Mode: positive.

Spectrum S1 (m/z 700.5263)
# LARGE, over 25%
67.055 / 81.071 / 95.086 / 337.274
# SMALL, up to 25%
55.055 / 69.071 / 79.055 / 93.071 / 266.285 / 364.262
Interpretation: Likely formula C39H74NO7P ([M+H]+, ion C39H75NO7P+). Likely class: Glycerophospholipids. Estimated probability 0.99. Retention 4.1 min.
Annotated peaks: 364.262 C18H39NO4P+; 337.274 C21H37O3+; 266.285 C18H36N+; 95.086 C7H11+; 93.071 C7H9+; 81.071 C6H9+; 79.055 C6H7+; 69.071 C5H9+; 67.055 C5H7+; 55.055 C4H7+

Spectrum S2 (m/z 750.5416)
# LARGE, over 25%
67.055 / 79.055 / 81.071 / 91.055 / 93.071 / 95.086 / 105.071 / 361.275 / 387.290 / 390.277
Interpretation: The ion is C43H77NO7P+. Likely class: Glycerophospholipids. Estimated probability 0.96. Retention 4.1 min.
Annotated peaks: 390.277 C20H41NO4P+; 361.275 C23H37O3+; 105.071 C8H9+; 95.086 C7H11+; 93.071 C7H9+; 91.055 C7H7+; 81.071 C6H9+; 79.055 C6H7+; 67.055 C5H7+

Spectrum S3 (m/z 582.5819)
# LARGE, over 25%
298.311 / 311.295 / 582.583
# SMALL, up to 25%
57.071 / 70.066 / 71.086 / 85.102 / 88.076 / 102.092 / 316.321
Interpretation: The ion is C37H76NO3+. Estimated probability 0.98. Retention 4.1 min.
Annotated peaks: 582.583 C37H76NO3+ (precursor); 311.295 C20H39O2+; 85.102 C6H13+; 71.086 C5H11+; 57.071 C4H9+

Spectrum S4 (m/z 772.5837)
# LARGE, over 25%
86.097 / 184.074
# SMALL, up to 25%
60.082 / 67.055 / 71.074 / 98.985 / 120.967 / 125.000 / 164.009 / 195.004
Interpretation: The ion is C43H83NO8P+. Likely class: Glycerophospholipids. Estimated probability 0.99. Retention 4.2 min.
Annotated peaks: 184.074 C5H15NO4P+; 125.000 C2H6O4P+; 86.097 C5H12N+; 60.082 C3H10N+

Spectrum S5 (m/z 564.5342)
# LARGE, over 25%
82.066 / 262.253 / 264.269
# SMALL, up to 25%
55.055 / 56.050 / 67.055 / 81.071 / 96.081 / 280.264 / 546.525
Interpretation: Lipid: Cer 36:2;O2 (C36H69NO3, [M+H]+). Retention 4.2 min.
Annotated peaks: 546.525 C36H68NO2+ (H2O lost); 264.269 C18H34N+; 262.253 C18H32N+; 96.081 C6H10N+; 82.066 C5H8N+; 81.071 C6H9+; 67.055 C5H7+; 56.050 C3H6N+; 55.055 C4H7+

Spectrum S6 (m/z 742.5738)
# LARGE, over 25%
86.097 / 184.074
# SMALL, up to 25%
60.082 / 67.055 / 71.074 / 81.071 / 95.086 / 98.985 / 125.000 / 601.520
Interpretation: ether phosphatidylcholine; PC O-34:3; C42H80NO7P; [M+H]+. Only the total of carbons and double bonds is known. Retention 4.2 min.
Annotated peaks: 184.074 C5H15NO4P+; 125.000 C2H6O4P+; 86.097 C5H12N+; 60.082 C3H10N+

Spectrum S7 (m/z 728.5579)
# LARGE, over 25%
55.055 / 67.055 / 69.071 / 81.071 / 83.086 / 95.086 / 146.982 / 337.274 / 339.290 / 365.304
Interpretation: The ion is C41H79NO7P+. Likely class: Glycerophospholipids. Estimated probability 1.00. Retention 4.2 min.
Annotated peaks: 339.290 C21H39O3+; 337.274 C21H37O3+; 95.086 C7H11+; 83.086 C6H11+; 81.071 C6H9+; 69.071 C5H9+; 67.055 C5H7+; 55.055 C4H7+

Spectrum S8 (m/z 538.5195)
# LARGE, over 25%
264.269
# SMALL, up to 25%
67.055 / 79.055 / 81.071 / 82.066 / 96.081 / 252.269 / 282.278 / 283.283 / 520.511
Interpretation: [M+H]+ of C34H67NO3. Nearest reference: Cer 18:1;O2/16:0; the fit is partial. Compound class: ceramide. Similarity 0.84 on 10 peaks. Retention 4.3 min.
Annotated peaks: 264.269 C18H34N+; 252.269 C17H34N+; 82.066 C5H8N+; 81.071 C6H9+; 67.055 C5H7+

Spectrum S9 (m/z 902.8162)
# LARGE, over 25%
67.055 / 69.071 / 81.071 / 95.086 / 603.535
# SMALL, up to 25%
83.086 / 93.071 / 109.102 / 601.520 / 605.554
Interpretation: Level 3: TG 54:3 | C57H104O6 | [M+NH4]+. Retention 4.3 min.
Annotated peaks: 605.554 C39H73O4+; 601.520 C39H69O4+; 109.102 C8H13+; 95.086 C7H11+; 93.071 C7H9+; 83.086 C6H11+; 81.071 C6H9+; 69.071 C5H9+; 67.055 C5H7+

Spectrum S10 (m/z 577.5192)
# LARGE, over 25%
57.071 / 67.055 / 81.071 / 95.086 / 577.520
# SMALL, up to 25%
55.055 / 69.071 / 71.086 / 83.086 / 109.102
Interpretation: The ion is C37H69O4+. Likely class: Glycerolipids. Estimated probability 1.00. Retention 4.3 min.
Annotated peaks: 577.520 C37H69O4+ (precursor); 109.102 C8H13+; 95.086 C7H11+; 83.086 C6H11+; 81.071 C6H9+; 71.086 C5H11+; 69.071 C5H9+; 67.055 C5H7+; 57.071 C4H9+; 55.055 C4H7+

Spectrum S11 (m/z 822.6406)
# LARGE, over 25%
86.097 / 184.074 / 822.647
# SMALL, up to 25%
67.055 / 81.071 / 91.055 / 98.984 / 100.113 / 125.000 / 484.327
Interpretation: ether phosphatidylcholine; PC O-40:5; C48H88NO7P; [M+H]+. Retention 4.3 min.
Annotated peaks: 822.647 C48H89NO7P+ (precursor); 184.074 C5H15NO4P+; 125.000 C2H6O4P+; 100.113 C6H14N+; 98.984 H4O4P+; 91.055 C7H7+; 86.097 C5H12N+; 81.071 C6H9+; 67.055 C5H7+

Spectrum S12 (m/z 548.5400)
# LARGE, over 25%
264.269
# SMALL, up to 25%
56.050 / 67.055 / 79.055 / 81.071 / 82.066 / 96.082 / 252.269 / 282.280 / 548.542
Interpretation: Fragments are those of a ceramide. Mass fits Cer 18:1;O2/18:0, C36H71NO3, as [M+H-H2O]+. Retention 4.4 min.
Annotated peaks: 548.542 C36H70NO2+ (precursor); 282.280 C18H36NO+; 264.269 C18H34N+; 252.269 C17H34N+; 82.066 C5H8N+; 67.055 C5H7+; 56.050 C3H6N+

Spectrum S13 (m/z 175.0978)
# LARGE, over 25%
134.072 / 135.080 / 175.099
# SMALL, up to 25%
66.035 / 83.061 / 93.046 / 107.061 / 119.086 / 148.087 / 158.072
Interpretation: The ion is C9H11N4+. Estimated probability 0.99. Retention 4.4 min.
Annotated peaks: 175.099 C9H11N4+ (precursor); 158.072 C9H8N3+ (NH3 lost); 148.087 C8H10N3+ (HCN lost); 135.080 C7H9N3+•; 134.072 C7H8N3+ (C2H3N lost); 107.061 C6H7N2+ (C3H4N2 lost); 93.046 C5H5N2+ (C4H6N2 lost); 83.061 C4H7N2+ (C5H4N2 lost); 66.035 C4H4N+

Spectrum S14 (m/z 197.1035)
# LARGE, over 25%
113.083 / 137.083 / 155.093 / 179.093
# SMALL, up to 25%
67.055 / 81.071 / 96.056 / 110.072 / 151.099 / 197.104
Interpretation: Likely formula C8H12N4O2 ([M+H]+, ion C8H13N4O2+). Estimated probability 0.96. Retention 4.5 min.
Annotated peaks: 197.104 C8H13N4O2+ (precursor); 179.093 C8H11N4O+ (H2O lost); 155.093 C6H11N4O+ (C2H2O lost); 151.099 C7H11N4+ (CH2O2 lost); 137.083 C6H9N4+ (C2H4O2 lost); 113.083 C4H9N4+ (C4H4O2 lost); 110.072 C5H8N3+ (C3H5NO2 lost); 96.056 C4H6N3+; 81.071 C6H9+; 67.055 C5H7+

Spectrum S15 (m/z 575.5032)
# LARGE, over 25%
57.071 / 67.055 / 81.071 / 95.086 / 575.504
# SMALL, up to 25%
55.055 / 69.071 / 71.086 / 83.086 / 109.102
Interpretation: The ion is C37H67O4+. Likely class: Glycerolipids. Estimated probability 1.00. Retention 4.5 min.
Annotated peaks: 575.504 C37H67O4+ (precursor); 109.102 C8H13+; 95.086 C7H11+; 83.086 C6H11+; 81.071 C6H9+; 71.086 C5H11+; 69.071 C5H9+; 67.055 C5H7+; 57.071 C4H9+; 55.055 C4H7+

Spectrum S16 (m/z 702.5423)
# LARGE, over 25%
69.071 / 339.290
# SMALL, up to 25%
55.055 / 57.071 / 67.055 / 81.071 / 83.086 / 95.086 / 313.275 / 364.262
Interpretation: The ion is C39H77NO7P+. Likely class: Glycerophospholipids. Estimated probability 0.99. Retention 4.6 min.
Annotated peaks: 364.262 C18H39NO4P+; 339.290 C21H39O3+; 313.275 C19H37O3+; 95.086 C7H11+; 83.086 C6H11+; 81.071 C6H9+; 69.071 C5H9+; 67.055 C5H7+; 57.071 C4H9+; 55.055 C4H7+

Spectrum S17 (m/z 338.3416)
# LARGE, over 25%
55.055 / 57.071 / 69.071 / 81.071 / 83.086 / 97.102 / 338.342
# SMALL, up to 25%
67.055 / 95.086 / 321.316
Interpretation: [M+H]+ of FA 22:1 amide, C22H43NO. Estimated probability 0.95. Retention 4.6 min.
Annotated peaks: 338.342 C22H44NO+ (precursor); 321.316 C22H41O+ (NH3 lost); 97.102 C7H13+; 95.086 C7H11+; 83.086 C6H11+; 81.071 C6H9+; 69.071 C5H9+; 67.055 C5H7+; 57.071 C4H9+; 55.055 C4H7+

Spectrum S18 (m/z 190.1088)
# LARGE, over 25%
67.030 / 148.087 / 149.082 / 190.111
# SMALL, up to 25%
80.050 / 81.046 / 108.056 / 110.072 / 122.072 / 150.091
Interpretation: The ion is C9H12N5+. Estimated probability 0.99. Retention 4.6 min.
Annotated peaks: 190.111 C9H12N5+ (precursor); 150.091 C7H10N4+•; 149.082 C7H9N4+ (C2H3N lost); 148.087 C8H10N3+ (CH2N2 lost); 122.072 C6H8N3+ (C3H4N2 lost); 110.072 C5H8N3+ (C4H4N2 lost); 108.056 C5H6N3+ (C4H6N2 lost); 81.046 C4H5N2+; 80.050 C5H6N+; 67.030 C3H3N2+

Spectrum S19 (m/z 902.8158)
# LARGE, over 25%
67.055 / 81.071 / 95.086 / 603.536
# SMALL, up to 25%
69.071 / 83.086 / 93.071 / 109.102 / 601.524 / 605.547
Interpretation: triacylglycerol; TG 54:3; C57H104O6; [M+NH4]+. Retention 4.7 min.
Annotated peaks: 603.536 C39H71O4+; 601.524 C39H69O4+; 109.102 C8H13+; 95.086 C7H11+; 93.071 C7H9+; 83.086 C6H11+; 81.071 C6H9+; 69.071 C5H9+; 67.055 C5H7+

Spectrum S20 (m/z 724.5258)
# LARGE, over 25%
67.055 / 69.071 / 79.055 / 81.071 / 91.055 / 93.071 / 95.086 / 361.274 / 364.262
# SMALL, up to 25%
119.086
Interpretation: The ion is C41H75NO7P+. Likely class: Glycerophospholipids. Estimated probability 1.00. Retention 4.8 min.
Annotated peaks: 364.262 C18H39NO4P+; 361.274 C23H37O3+; 119.086 C9H11+; 95.086 C7H11+; 93.071 C7H9+; 91.055 C7H7+; 81.071 C6H9+; 79.055 C6H7+; 69.071 C5H9+; 67.055 C5H7+

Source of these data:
Organism: Mus musculus
MS platform: Q Exactive Plus
Health: healthy
Treatment: uninfected control
Material: lung tissue
Extract: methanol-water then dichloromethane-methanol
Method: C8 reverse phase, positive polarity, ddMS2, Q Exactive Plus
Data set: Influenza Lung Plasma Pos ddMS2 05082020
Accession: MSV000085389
